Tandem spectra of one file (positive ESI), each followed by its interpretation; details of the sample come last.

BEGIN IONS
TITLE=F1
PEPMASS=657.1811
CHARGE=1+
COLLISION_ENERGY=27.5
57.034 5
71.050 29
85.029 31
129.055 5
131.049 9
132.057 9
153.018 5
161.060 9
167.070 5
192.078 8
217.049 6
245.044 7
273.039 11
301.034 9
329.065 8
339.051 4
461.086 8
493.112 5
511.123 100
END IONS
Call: C32H33O15+; most likely C32H32O15 as [M+H]+. No structure assigned. Estimated probability 0.99.
Assigned peaks: 511.123 C26H23O11+; 493.112 C26H21O10+; 461.086 C25H17O9+; 339.051 C18H11O7+; 329.065 C17H13O7+; 301.034 C15H9O7+; 273.039 C14H9O6+; 245.044 C13H9O5+; 217.049 C12H9O4+; 167.070 C9H11O3+; 161.060 C10H9O2+; 153.018 C7H5O4+; 131.049 C9H7O+; 129.055 C6H9O3+; 85.029 C4H5O2+; 71.050 C4H7O+; 57.034 C3H5O+

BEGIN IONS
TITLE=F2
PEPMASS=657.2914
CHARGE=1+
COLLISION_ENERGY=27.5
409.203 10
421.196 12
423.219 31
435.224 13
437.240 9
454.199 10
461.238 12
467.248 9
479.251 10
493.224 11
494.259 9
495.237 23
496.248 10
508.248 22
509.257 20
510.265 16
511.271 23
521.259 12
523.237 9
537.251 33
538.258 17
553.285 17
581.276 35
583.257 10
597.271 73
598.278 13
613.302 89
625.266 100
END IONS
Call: C36H41N4O8+; most likely C36H40N4O8 as [M+H]+. No structure assigned. Likely class: Tetrapyrroles and derivatives. Estimated probability 0.91.
Assigned peaks: 625.266 C35H37N4O7+ (CH4O lost); 613.302 C35H41N4O6+ (CO2 lost); 598.278 C34H38N4O6+•; 597.271 C34H37N4O6+ (C2H4O2 lost); 581.276 C34H37N4O5+ (C2H4O3 lost); 538.258 C34H36NO5+; 537.251 C32H33N4O4+; 510.265 C33H36NO4+; 509.257 C33H35NO4+•; 508.248 C33H34NO4+; 496.248 C32H34NO4+; 494.259 C35H32N3+; 467.248 C34H31N2+; 461.238 C23H33N4O6+; 437.240 C21H33N4O6+; 435.224 C21H31N4O6+; 423.219 C27H27N4O+; 409.203 C26H25N4O+

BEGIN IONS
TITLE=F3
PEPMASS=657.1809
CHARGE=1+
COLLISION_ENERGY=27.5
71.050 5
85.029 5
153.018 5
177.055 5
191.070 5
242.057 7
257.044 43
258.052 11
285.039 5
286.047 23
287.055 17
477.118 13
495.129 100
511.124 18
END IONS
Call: C32H33O15+; most likely C32H32O15 as [M+H]+. No structure assigned. Estimated probability 0.98.
Assigned peaks: 511.124 C26H23O11+; 495.129 C26H23O10+; 477.118 C26H21O9+; 287.055 C15H11O6+; 286.047 C15H10O6+•; 285.039 C15H9O6+; 258.052 C14H10O5+•; 257.044 C14H9O5+; 191.070 C11H11O3+; 177.055 C10H9O3+; 153.018 C7H5O4+; 85.029 C4H5O2+; 71.050 C4H7O+

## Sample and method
Source given for the study: Albizia julibrissin
Acquired on: Q Exactive
Data set: Reference metabolome of Albizia julibrissin, several tissues, redundant spectra removed
